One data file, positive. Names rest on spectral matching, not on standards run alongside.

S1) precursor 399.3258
{107.0848, 462} "C8H11+",{109.1014, 607} "C8H13+",{121.1016, 883} "C9H13+",{135.1158, 999} "C10H15+",{147.1161, 550} "C11H15+",{149.1320, 861} "C11H17+",{161.1309, 434} "C12H17+",{163.1473, 346} "C12H19+",{175.1470, 368} "C13H19+",{187.1481, 359} "C14H19+",{189.1620, 344} "C14H21+",{195.1368, 456} "C12H19O2+",{323.2718, 596} "C24H35+ loss of C3H8O2",{359.2941, 785} "C24H39O2+ loss of C3H4"
Assignment: Ion formula C27H43O2+; adduct and structure open. Class: Steroids and steroid derivatives. RT = 604 s

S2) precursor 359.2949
{95.0855, 122} "C7H11+",{105.0706, 106} "C8H9+",{107.0862, 164} "C8H11+",{109.1028, 135},{121.1005, 172} "C9H13+",{135.0441, 999} "C8H7O2+",{135.1173, 311} "C10H15+",{136.0475, 105},{147.1160, 128} "C11H15+",{149.1322, 279} "C11H17+",{163.1479, 145} "C12H19+ loss of C12H20O2",{195.1366, 115} "C12H19O2+ loss of C12H20",{249.1828, 115} "C16H25O2+ loss of C8H14",{359.2937, 120} "C24H39O2+ precursor"
Assignment: Ion formula C24H39O2+; adduct and structure open. Class: Steroids and steroid derivatives. RT = 616 s

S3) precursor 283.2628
{93.0698, 385} "C7H9+ loss of C11H26O2",{95.0857, 411} "C7H11+ loss of C11H24O2",{97.0653, 461} "C6H9O+ loss of C12H26O",{107.0850, 967} "C8H11+ loss of C10H24O2",{109.1003, 354} "C8H13+ loss of C10H22O2",{111.0799, 348} "C7H11O+ loss of C11H24O",{121.1010, 790} "C9H13+ loss of C9H22O2",{125.0962, 223} "C8H13O+ loss of C10H22O",{135.1157, 999} "C10H15+ loss of C8H20O2",{139.1099, 425},{149.1313, 772} "C11H17+ loss of C7H18O2",{153.1268, 292} "C10H17O+ loss of C8H18O",{163.1465, 602},{177.1625, 370}
Assignment: Ion formula C18H35O2+; adduct and structure open. RT = 619 s

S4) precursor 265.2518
{91.0543, 359} "C7H7+ loss of C11H26O",{93.0688, 338} "C7H9+ loss of C11H24O",{95.0863, 579} "C7H11+ loss of C11H22O",{107.0855, 494} "C8H11+ loss of C10H22O",{109.1006, 521} "C8H13+ loss of C10H20O",{111.0790, 244} "C7H11O+ loss of C11H22",{121.1018, 523} "C9H13+ loss of C9H20O",{135.1164, 999} "C10H15+ loss of C8H18O",{149.1319, 639} "C11H17+ loss of C7H16O",{153.1233, 222},{163.1489, 270} "C12H19+ loss of C6H14O",{177.1638, 255} "C13H21+ loss of C5H12O",{247.2423, 252} "C18H31+ loss of H2O",{265.2509, 393} "C18H33O+ precursor"
Assignment: Tentative composition C18H33O+. RT = 621 s

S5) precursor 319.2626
{93.0716, 77},{95.0493, 272} "C6H7O+",{105.0703, 127} "C8H9+",{107.0860, 75} "C8H11+",{113.0596, 999} "C6H9O2+",{114.0612, 84},{119.0844, 106} "C9H11+",{121.1013, 90} "C9H13+ loss of C12H22O2",{131.0834, 97},{133.0994, 70},{145.0997, 93} "C11H13+ loss of C10H22O2",{147.1170, 128} "C11H15+ loss of C10H20O2",{165.0894, 233} "C10H13O2+ loss of C11H22",{173.1339, 120}
Assignment: Ion formula C21H35O2+; adduct and structure open. RT = 629 s

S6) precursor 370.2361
{98.0965, 170} "C6H12N+",{101.0604, 117} "C5H9O2+",{103.0540, 149} "C8H7+",{112.0732, 161},{131.0507, 119},{135.0436, 999} "C8H7O2+",{136.0462, 135},{138.0896, 100},{147.1114, 105},{161.0583, 88} "C10H9O2+",{248.2034, 190},{285.1481, 135} "C18H21O3+ loss of C5H11N",{327.2252, 157},{370.2347, 412} "C23H32NO3+ precursor"
Assignment: Ion formula C23H32NO3+; adduct and structure open. RT = 646 s

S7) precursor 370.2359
{112.0753, 156} "C6H10NO+",{121.1020, 95} "C9H13+",{129.0700, 98} "C10H9+",{131.0469, 180},{133.1049, 138},{135.0430, 999} "C8H7O2+",{136.0453, 113},{138.0920, 167} "C8H12NO+",{161.0580, 166} "C10H9O2+",{309.2479, 98},{327.2224, 104},{341.2336, 95},{355.2470, 97},{370.2336, 291} "C23H32NO3+ precursor"
Assignment: Ion formula C23H32NO3+; adduct and structure open. RT = 648 s

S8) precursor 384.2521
{103.0545, 59} "C8H7+",{123.0437, 44} "C7H7O2+",{131.0484, 189} "C9H7O+",{135.0434, 999} "C8H7O2+",{136.0467, 93},{145.0630, 33},{149.0586, 43} "C9H9O2+",{157.0639, 31} "C11H9O+",{161.0582, 119} "C10H9O2+",{173.0575, 40},{175.0732, 62},{187.0737, 52} "C12H11O2+ loss of C12H23NO",{283.1653, 39},{384.2513, 142} "C24H34NO3+ precursor"
Assignment: Putatively guineensine (C24H33NO3, [M+H]+): CC(C)CNC(=O)C=CC=CCCCCCCC=Cc1ccc2c(c1)OCO2 Branching and double-bond position are not determined by this spectrum. RT = 660 s

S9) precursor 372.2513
{112.0741, 140} "C6H10NO+",{117.0694, 28},{131.0499, 33},{135.0433, 999} "C8H7O2+",{136.0464, 174},{154.1215, 68} "C9H16NO+",{157.0586, 34},{161.0568, 34},{168.1386, 29},{177.0866, 29},{250.2151, 79} "C16H28NO+ loss of C7H6O2",{251.2135, 40},{287.1619, 36},{372.2504, 518} "C23H34NO3+ precursor"
Assignment: Likely formula C23H33NO3 ([M+H]+, ion C23H34NO3+). Class: Benzodioxoles. RT = 660 s.
Possible structures for C23H33NO3 [M+H]+ (probability): 11-(1,3-benzodioxol-5-yl)-1-piperidin-1-ylundec-10-en-1-one, O=C(CCCCCCCCC=Cc1ccc2c(c1)OCO2)N1CCCCC1 (in silico) (0.22) | none of these (0.78)

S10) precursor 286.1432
{88.0336, 82},{115.0541, 248} "C9H7+ loss of C8H13NO3",{133.1001, 79} "C10H13+ loss of C7H7NO3",{135.0425, 251} "C8H7O2+ loss of C9H13NO",{136.0447, 80},{143.0498, 285} "C10H7O+ loss of C7H13NO2",{147.1122, 86},{153.1142, 92},{161.1037, 81},{171.0409, 324},{172.0433, 119},{173.0581, 123} "C11H9O2+ loss of C6H11NO",{201.0530, 999} "C12H9O3+ loss of C5H11N",{211.0782, 85}
Assignment: Ion formula C17H20NO3+; adduct and structure open. Class: Benzodioxoles. RT = 663 s

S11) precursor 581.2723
{245.1094, 29},{307.2172, 45} "C21H27N2+",{435.2436, 30},{449.2353, 45} "C29H29N4O+ loss of C5H8O4",{463.2502, 30},{508.2451, 30},{509.2821, 37},{517.2584, 29},{535.2668, 596} "C33H35N4O3+ loss of CH2O2",{536.2720, 281},{537.2829, 999} "C33H37N4O3+ loss of CO2",{538.2873, 334},{539.2860, 99},{579.3462, 40}
Assignment: Likely formula C34H36N4O5 ([M+H]+, ion C34H37N4O5+). Class: Tetrapyrroles and derivatives. RT = 668 s.
Possible structures for C34H36N4O5 [M+H]+ (probability): C=Cc1c2[nH]c(c1C)C=C1NC(=C3c4[nH]c(c(C)c4C(=O)C3C(=O)O)C=c3[nH]c(c(C)c3CC)=C2)C(CCC(=O)O)C1C (0.44) | C=Cc1c(C)c2cc3nc(c(CC(=O)O)c4[nH]c(cc5nc(cc1[nH]2)C(C)=C5CC)c(C)c4C(=O)O)C(CCC=O)C3C (0.08) | CCC1=C(C)c2cc3nc(cc4[nH]c(c5c6[nH]c(cc1n2)c(C)c6C(=O)OC5=O)C(CCC(=O)O)C4C)C(C)=C3C(C)C (0.08) | none of these (0.40)

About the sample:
The study covers: Homo sapiens, Rattus norvegicus
MS platform: maXis
Preparation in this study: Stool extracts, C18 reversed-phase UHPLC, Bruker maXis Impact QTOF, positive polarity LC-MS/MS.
Material: stool
Method: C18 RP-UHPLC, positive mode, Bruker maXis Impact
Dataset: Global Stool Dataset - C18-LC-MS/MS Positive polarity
Tags: Stool
MassIVE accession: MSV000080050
